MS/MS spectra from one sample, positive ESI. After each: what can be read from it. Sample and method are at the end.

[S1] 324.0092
68.0501 21 C4H6N+
94.0654 11 C6H8N+
136.0503 100 C6H6N3O+
136.0867 33 C7H10N3+
138.0659 16 C6H8N3O+
138.1027 17
153.0770 89 C6H9N4O+
155.1290 42
171.9390 13 C5H3BrNO+
324.0091 24 C11H11BrN5O2+ (precursor)
Result: C11H11BrN5O2+; most likely C11H10BrN5O2 as [M+H]+. No structure assigned. Estimated probability 0.90. tR 4.8 min.

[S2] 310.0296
80.0497 13 C5H6N+
110.0713 16 C5H8N3+ (piece *C=Cc1c[nH]c(N)n1)
120.0560 7 C6H6N3+
122.0713 100 C6H8N3+ (piece *CC=Cc1c[nH]c(N)n1)
123.0741 4
137.0820 5 C6H9N4+ (piece *NCC=Cc1c[nH]c(N)n1)
171.9388 4 C5H3BrNO+ (piece *C(=O)c1cc(Br)c[nH]1)
172.0626 4
173.9376 4
310.0295 10 C11H13BrN5O+ (precursor)
Result: Neutral formula C11H12BrN5O ([M+H]+); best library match N-[3-(2-amino-1H-imidazol-5-yl)prop-2-enyl]-4-bromo-1H-pyrrole-2-carboxamide, SMILES [nH]1cc(C=CCNC(=O)c2cc(Br)c[nH]2)nc1N. Class: Organic acids and derivatives / Carboxylic acids and derivatives. tR 3.8 min.

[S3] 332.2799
128.0703 4 C6H10NO2+
146.0807 11 C6H12NO3+
173.9366 5
252.2313 5 C16H30NO+ (C2H8O3 lost)
278.2464 5
296.2585 5 C18H34NO2+ (2 H2O lost)
314.2694 11 C18H36NO3+ (H2O lost)
332.2791 100 C18H38NO4+ (precursor)
Result: C18H38NO4+; most likely C18H37NO4 as [M+H]+. No structure assigned. Estimated probability 0.97. tR 7.5 min.
Candidates for C18H37NO4 [M+H]+, with the chance of each: batzellaside A, CCCCCCCCCCC(O)CC1CC(O)C(O)C(CO)N1 0.15 | 1-dodecyl-2-(hydroxymethyl)piperidine-3,4,5-triol, CCCCCCCCCCCCN1CC(O)C(O)C(O)C1CO 0.12 | CCCCCCCCCCCCC(O)C1NC(CO)C(O)C1O 0.04 | something else 0.69

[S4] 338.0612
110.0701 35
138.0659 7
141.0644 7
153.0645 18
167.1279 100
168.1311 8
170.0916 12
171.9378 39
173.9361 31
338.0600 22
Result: No confident match or formula. tR 5.6 min.

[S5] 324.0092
68.0501 11 C4H6N+
136.0503 40 C6H6N3O+
136.0868 14 C7H10N3+
138.0658 100 C6H8N3O+
138.1019 8
153.0766 44 C6H9N4O+
155.0923 42
155.1289 26
171.9386 10 C5H3BrNO+
324.0088 18 C11H11BrN5O2+ (precursor)
Result: C11H11BrN5O2+; most likely C11H10BrN5O2 as [M+H]+. No structure assigned. Estimated probability 0.92. tR 4.6 min.

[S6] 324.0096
68.0497 17 C4H6N+
136.0500 87 C6H6N3O+
136.0863 33 C7H10N3+
138.0656 100 C6H8N3O+
138.1020 19
153.0765 92 C6H9N4O+
155.0922 41
155.1287 47
171.9381 18
324.0083 28 C11H11BrN5O2+ (precursor)
Result: C11H11BrN5O2+; most likely C11H10BrN5O2 as [M+H]+. No structure assigned. Estimated probability 0.92. tR 4.7 min.

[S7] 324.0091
68.0500 26 C4H6N+
136.0502 88 C6H6N3O+
136.0866 27 C7H10N3+
138.0659 100 C6H8N3O+
138.1023 19
153.0766 81 C6H9N4O+
155.0920 40
155.1287 41
171.9390 19 C5H3BrNO+
324.0089 33 C11H11BrN5O2+ (precursor)
Result: C11H11BrN5O2+; most likely C11H10BrN5O2 as [M+H]+. No structure assigned. Estimated probability 0.92. tR 4.6 min.

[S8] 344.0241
109.0759 15 C6H9N2+
127.0863 27 C6H11N2O+
128.0706 6 C6H10NO2+
152.0817 7 C7H10N3O+
155.0811 7 C7H11N2O2+
171.9394 6 C5H3BrNO+
173.0917 100 C7H13N2O3+
173.9368 6
174.0946 7
344.0236 74 C12H15BrN3O4+ (precursor)
Result: C12H15BrN3O4+; most likely C12H14BrN3O4 as [M+H]+. No structure assigned. Estimated probability 0.94. tR 5.0 min.
Candidates for C12H14BrN3O4 [M+H]+, with the chance of each: manzacidin A, CC1(COC(=O)c2cc(Br)c[nH]2)CC(C(=O)O)N=CN1 0.62 | CC1(COC(=O)c2ccc(Br)[nH]2)CC(C(=O)O)N=CN1 0.04 | something else 0.34

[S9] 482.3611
86.0966 19 C5H12N+
98.9841 2 H4O4P+
104.1070 91 C5H14NO+
105.1103 4
124.9998 23 C2H6O4P+
166.0625 6 C5H13NO3P+
184.0730 44 C5H15NO4P+
185.0766 2
313.2733 2
482.3596 100 C24H53NO6P+ (precursor)
Result: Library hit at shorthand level: LPC O-16:0 | C24H52NO6P | [M+H]+. Compound class: ether lysophosphatidylcholine. tR 10.2 min.

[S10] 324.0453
94.0652 24 C6H8N+
124.0866 9 C6H10N3+
136.0502 16
136.0864 100 C7H10N3+
138.1021 9
153.0764 17
153.1133 8 C7H13N4+
155.1289 20
171.9385 10
324.0432 21 C12H15BrN5O+ (precursor)
Result: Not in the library, but it fragments like N-[3-(2-amino-1H-imidazol-5-yl)prop-2-enyl]-4-bromo-1H-pyrrole-2-carboxamide (Nc1nc(C=CCNC(=O)c2cc(Br)c[nH]2)c[nH]1) offset by +14.0157 = +CH2. Formula C12H14BrN5O, [M+H]+. The link is tentative. tR 5.1 min.

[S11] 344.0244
109.0762 14 C6H9N2+
127.0866 26 C6H11N2O+
128.0706 8 C6H10NO2+
152.0817 9 C7H10N3O+
155.0810 7 C7H11N2O2+
171.9392 6 C5H3BrNO+
173.0919 100 C7H13N2O3+
173.9371 7
174.0952 6
344.0240 72 C12H15BrN3O4+ (precursor)
Result: C12H15BrN3O4+; most likely C12H14BrN3O4 as [M+H]+. No structure assigned. Estimated probability 0.93. tR 5.0 min.
Candidates for C12H14BrN3O4 [M+H]+, with the chance of each: manzacidin A, CC1(COC(=O)c2cc(Br)c[nH]2)CC(C(=O)O)N=CN1 0.62 | CC1(COC(=O)c2ccc(Br)[nH]2)CC(C(=O)O)N=CN1 0.04 | something else 0.34

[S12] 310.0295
80.0498 19 C5H6N+
96.0559 4 C4H6N3+
110.0714 15 C5H8N3+ (piece *C=Cc1c[nH]c(N)n1)
120.0553 6 C6H6N3+
122.0711 100 C6H8N3+ (piece *CC=Cc1c[nH]c(N)n1)
123.0746 4
137.0815 6 C6H9N4+ (piece *NCC=Cc1c[nH]c(N)n1)
171.9391 4 C5H3BrNO+ (piece *C(=O)c1cc(Br)c[nH]1)
173.9372 4
310.0287 10 C11H13BrN5O+ (precursor)
Result: C11H12BrN5O, seen as [M+H]+. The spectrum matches N-[3-(2-amino-1H-imidazol-5-yl)prop-2-enyl]-4-bromo-1H-pyrrole-2-carboxamide, Nc1nc(C=CCNC(=O)c2cc(Br)c[nH]2)c[nH]1 (MSI level 2). Compound class: Carboxylic acids and derivatives. tR 3.8 min.

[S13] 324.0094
68.0502 8 C4H6N+
136.0504 30 C6H6N3O+
136.0863 13 C7H10N3+
138.0661 100 C6H8N3O+
138.1023 10
153.0769 33 C6H9N4O+
155.0924 46
155.1289 23
171.9393 10 C5H3BrNO+
324.0096 13 C11H11BrN5O2+ (precursor)
Result: C11H11BrN5O2+; most likely C11H10BrN5O2 as [M+H]+. No structure assigned. Estimated probability 0.92. tR 4.6 min.

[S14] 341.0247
110.0598 99 C6H8NO+
127.0863 28 C6H11N2O+
137.0818 25 C6H9N4+
141.0654 35 C6H9N2O2+
152.0811 45 C7H10N3O+
153.0654 100 C7H9N2O2+
169.0537 47
170.0919 68 C7H12N3O2+
171.9391 27 C5H3BrNO+
173.9366 20
Result: C12H14BrN4O3+; most likely C12H13BrN4O3 as [M+H]+. No structure assigned. Estimated probability 0.97. tR 5.2 min.

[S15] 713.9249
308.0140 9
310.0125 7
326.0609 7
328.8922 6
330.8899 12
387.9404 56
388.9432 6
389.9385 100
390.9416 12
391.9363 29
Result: Not annotated. tR 4.7 min.

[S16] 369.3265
121.1016 4 C9H13+
171.9393 5
173.9370 5
178.1595 8 C12H20N+
190.1587 3 C13H20N+
192.1744 20 C13H22N+
193.1776 4
326.2829 3 C23H36N+ (C2H5N lost)
367.1483 4
369.3264 100 C25H41N2+ (precursor)
Result: C25H41N2+; most likely C25H40N2 as [M+H]+. No structure assigned. Estimated probability 0.94. tR 6.8 min.
Candidates for C25H40N2 [M+H]+, with the chance of each: Haliclonadiamine, C1=CC2C(CC3CCCCC32)NCCCNC2CC3CCCCC3C2C=C1 0.30 | 1,3-bis(1-tricyclo[5.3.1.03,9]undecanyl)imidazolidine, C1CC2CC3CC(N4CCN(C56CC7CCCC(C5)C(C7)C6)C4)(C2)CC3C1 0.08 | 1,4-bis(2-adamantyl)-1,4-diazepane, C1CN(C2C3CC4CC(C3)CC2C4)CCN(C2C3CC4CC(C3)CC2C4)C1 0.06 | something else 0.56

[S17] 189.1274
91.0547 6 C7H7+ (C6H10O lost)
119.0855 4 C9H11+ (C4H6O lost)
141.0694 20 C11H9+ (C2H8O lost)
145.1014 5 C11H13+ (C2H4O lost)
155.0852 6 C12H11+ (CH6O lost)
156.0932 33 C12H12+•
159.0793 6
171.1167 37 C13H15+ (H2O lost)
172.1207 5
189.1271 100 C13H17O+ (precursor)
Result: Ion formula C13H17O+; adduct and structure open. Estimated probability 0.99. tR 8.6 min.

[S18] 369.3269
121.1011 6 C9H13+
171.9392 3
173.9368 3
178.1586 10 C12H20N+
190.1579 3
192.1745 24 C13H22N+
193.1777 3
204.1742 5 C14H22N+
326.2848 4 C23H36N+ (C2H5N lost)
369.3262 100 C25H41N2+ (precursor)
Result: C25H41N2+; most likely C25H40N2 as [M+H]+. No structure assigned. Estimated probability 0.95. tR 6.9 min.
Candidates for C25H40N2 [M+H]+, with the chance of each: Haliclonadiamine, C1=CC2C(CC3CCCCC32)NCCCNC2CC3CCCCC3C2C=C1 0.30 | 1,3-bis(1-tricyclo[5.3.1.03,9]undecanyl)imidazolidine, C1CC2CC3CC(N4CCN(C56CC7CCCC(C5)C(C7)C6)C4)(C2)CC3C1 0.08 | 1,4-bis(2-adamantyl)-1,4-diazepane, C1CN(C2C3CC4CC(C3)CC2C4)CCN(C2C3CC4CC(C3)CC2C4)C1 0.06 | something else 0.56

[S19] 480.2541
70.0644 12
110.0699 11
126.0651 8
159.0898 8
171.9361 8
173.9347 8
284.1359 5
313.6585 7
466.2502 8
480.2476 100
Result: Unknown. tR 5.8 min.

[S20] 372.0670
96.0555 7 C4H6N3+
110.0599 20 C6H8NO+
122.0709 6 C6H8N3+
125.0579 8
137.0818 6 C6H9N4+
140.0814 100 C6H10N3O+
141.0844 6
152.0812 59 C7H10N3O+
340.0400 26 C12H15BrN5O2+ (CH4O lost)
342.0380 28
Result: C13H19BrN5O3+; most likely C13H18BrN5O3 as [M+H]+. No structure assigned. Estimated probability 0.91. tR 4.7 min.

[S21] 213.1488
93.0699 12 C7H9+
105.0703 8 C8H9+
107.0856 16 C8H11+
111.0440 68 C6H7O2+
125.0593 35 C7H9O2+ (C5H12O lost)
135.1170 20 C10H15+ (C2H6O3 lost)
145.1004 8 C11H13+ (CH8O3 lost)
163.1113 24 C11H15O+ (CH6O2 lost)
181.1219 100 C11H17O2+ (CH4O lost)
195.1371 8 C12H19O2+ (H2O lost)
Result: Ion formula C12H21O3+; adduct and structure open. Estimated probability 1.00. tR 8.8 min.

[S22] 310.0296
80.0496 13 C5H6N+
95.0605 7
96.0561 6 C4H6N3+
110.0711 15 C5H8N3+
121.0394 10
122.0709 100 C6H8N3+
138.0660 25
171.9390 10 C5H3BrNO+
173.9371 13
310.0279 9 C11H13BrN5O+ (precursor)
Result: [M+H]+ of C11H12BrN5O. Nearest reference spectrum N-[3-(2-amino-1H-imidazol-5-yl)prop-2-enyl]-4-bromo-1H-pyrrole-2-carboxamide, Nc1nc(C=CCNC(=O)c2cc(Br)c[nH]2)c[nH]1; the fit is partial, so an isomer is as likely. Belongs to Carboxylic acids and derivatives. tR 5.1 min.

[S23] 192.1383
72.0447 2 C3H6NO+
91.0545 40 C7H7+ (piece *c1cccc(C)c1)
92.0579 4
100.0758 3 C5H10NO+ (piece *C(=O)N(CC)CC)
109.0649 2 C7H9O+ (C5H9N lost)
119.0491 76 C8H7O+ (piece *C(=O)c1cccc(C)c1)
120.0524 6
192.1379 100 C12H18NO+ (precursor)
Result: DEET, C12H17NO, [M+H]+, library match (level 2). SMILES CCN(CC)C(=O)c1cccc(C)c1. tR 7.0 min.

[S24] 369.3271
121.1005 6 C9H13+
135.1171 3 C10H15+
164.1440 4 C11H18N+
178.1594 8 C12H20N+
192.1743 21 C13H22N+
204.1756 4 C14H22N+
312.2694 4 C22H34N+ (C3H7N lost)
324.2696 3 C23H34N+ (C2H7N lost)
326.2841 4 C23H36N+ (C2H5N lost)
369.3270 100 C25H41N2+ (precursor)
Result: C25H41N2+; most likely C25H40N2 as [M+H]+. No structure assigned. Estimated probability 0.95. tR 7.4 min.
Candidates for C25H40N2 [M+H]+, with the chance of each: Haliclonadiamine, C1=CC2C(CC3CCCCC32)NCCCNC2CC3CCCCC3C2C=C1 0.30 | 1,3-bis(1-tricyclo[5.3.1.03,9]undecanyl)imidazolidine, C1CC2CC3CC(N4CCN(C56CC7CCCC(C5)C(C7)C6)C4)(C2)CC3C1 0.08 | 1,4-bis(2-adamantyl)-1,4-diazepane, C1CN(C2C3CC4CC(C3)CC2C4)CCN(C2C3CC4CC(C3)CC2C4)C1 0.06 | something else 0.56

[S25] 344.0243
82.0654 5 C5H8N+
109.0759 15 C6H9N2+
127.0863 27 C6H11N2O+
128.0703 7 C6H10NO2+
155.0812 6 C7H11N2O2+
171.9391 6 C5H3BrNO+
173.0916 100 C7H13N2O3+
173.9368 6
174.0945 6
344.0238 71 C12H15BrN3O4+ (precursor)
Result: C12H15BrN3O4+; most likely C12H14BrN3O4 as [M+H]+. No structure assigned. Estimated probability 0.94. tR 5.0 min.
Candidates for C12H14BrN3O4 [M+H]+, with the chance of each: manzacidin A, CC1(COC(=O)c2cc(Br)c[nH]2)CC(C(=O)O)N=CN1 0.62 | CC1(COC(=O)c2ccc(Br)[nH]2)CC(C(=O)O)N=CN1 0.04 | something else 0.34

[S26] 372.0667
96.0556 7 C4H6N3+
110.0597 16 C6H8NO+
125.0582 8
137.0579 5
137.0815 6 C6H9N4+
140.0813 100 C6H10N3O+
141.0841 6
152.0813 56 C7H10N3O+
340.0397 27 C12H15BrN5O2+ (CH4O lost)
342.0377 25
Result: C13H19BrN5O3+; most likely C13H18BrN5O3 as [M+H]+. No structure assigned. Estimated probability 0.91. tR 4.8 min.

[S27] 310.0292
80.0496 16 C5H6N+
110.0710 16 C5H8N3+ (piece *C=Cc1c[nH]c(N)n1)
120.0553 5 C6H6N3+
122.0709 100 C6H8N3+ (piece *CC=Cc1c[nH]c(N)n1)
123.0739 4
137.0817 8 C6H9N4+ (piece *NCC=Cc1c[nH]c(N)n1)
139.0976 4 C6H11N4+ (piece *NCC=Cc1c[nH]c(N)n1)
171.9386 4 C5H3BrNO+ (piece *C(=O)c1cc(Br)c[nH]1)
173.9368 4
310.0287 7 C11H13BrN5O+ (precursor)
Result: Putatively N-[3-(2-amino-1H-imidazol-5-yl)prop-2-enyl]-4-bromo-1H-pyrrole-2-carboxamide (C11H12BrN5O, [M+H]+): Nc1nc(C=CCNC(=O)c2cc(Br)c[nH]2)c[nH]1. tR 4.5 min.

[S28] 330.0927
86.0961 8 C5H12N+
100.1119 98 C6H14N+
128.1180 21 C6H14N3+
138.0658 7 C6H8N3O+
142.1334 19 C7H16N3+
156.0759 7
159.1597 100 C7H19N4+
171.9385 47
173.9364 41
330.0914 94 C12H21BrN5O+ (precursor)
Result: C12H21BrN5O+; most likely C12H20BrN5O as [M+H]+. No structure assigned. Likely class: Carboxylic acids and derivatives. Estimated probability 0.93. tR 5.5 min.
Candidates for C12H20BrN5O [M+H]+, with the chance of each: CN(CCCCCNC(=N)N)C(=O)c1cc(Br)c[nH]1 (in silico) 0.07 | CN(CCCCCNC(=O)c1cc(Br)c[nH]1)C(=N)N (in silico) 0.06 | something else 0.87

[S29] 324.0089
132.0682 21 C8H8N2+•
201.0769 18 C10H9N4O+
202.0848 62 C10H10N4O+•
216.0642 11 C10H8N4O2+•
236.9658 11 C9H6BrN2O+ (C2H5N3O lost)
238.9639 9
245.0904 29 C11H11N5O2+•
264.9608 10 C10H6BrN2O2+ (CH5N3 lost)
266.9589 10
324.0090 100 C11H11BrN5O2+ (precursor)
Result: C11H11BrN5O2+; most likely C11H10BrN5O2 as [M+H]+. No structure assigned. Estimated probability 0.99. tR 4.0 min.
Candidates for C11H10BrN5O2 [M+H]+, with the chance of each: Nc1nc(O)c(C2=CCNC(=O)c3[nH]c(Br)cc32)[nH]1 0.07 | Nc1nc(O)c(C2=CCNC(=O)c3[nH]cc(Br)c32)[nH]1 0.07 | something else 0.86

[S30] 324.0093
68.0497 15 C4H6N+
94.0651 20 C6H8N+
136.0501 95 C6H6N3O+
136.0864 79 C7H10N3+
138.1021 28
153.0764 100 C6H9N4O+
153.1131 16
155.1285 64
203.0681 20 C10H9N3O2+•
324.0084 24 C11H11BrN5O2+ (precursor)
Result: C11H11BrN5O2+; most likely C11H10BrN5O2 as [M+H]+. No structure assigned. Estimated probability 0.97. tR 4.9 min.

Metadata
Species: Axinella (sponge)
Study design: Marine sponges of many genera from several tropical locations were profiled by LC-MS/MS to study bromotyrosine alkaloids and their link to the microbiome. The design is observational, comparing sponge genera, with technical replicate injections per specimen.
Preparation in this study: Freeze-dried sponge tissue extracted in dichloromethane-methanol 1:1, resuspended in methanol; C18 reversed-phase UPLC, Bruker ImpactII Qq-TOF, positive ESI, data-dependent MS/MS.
Setting: Solomon Islands
Material: frozen sponge tissue
Extract: dichloromethane-methanol (1:1)
Method: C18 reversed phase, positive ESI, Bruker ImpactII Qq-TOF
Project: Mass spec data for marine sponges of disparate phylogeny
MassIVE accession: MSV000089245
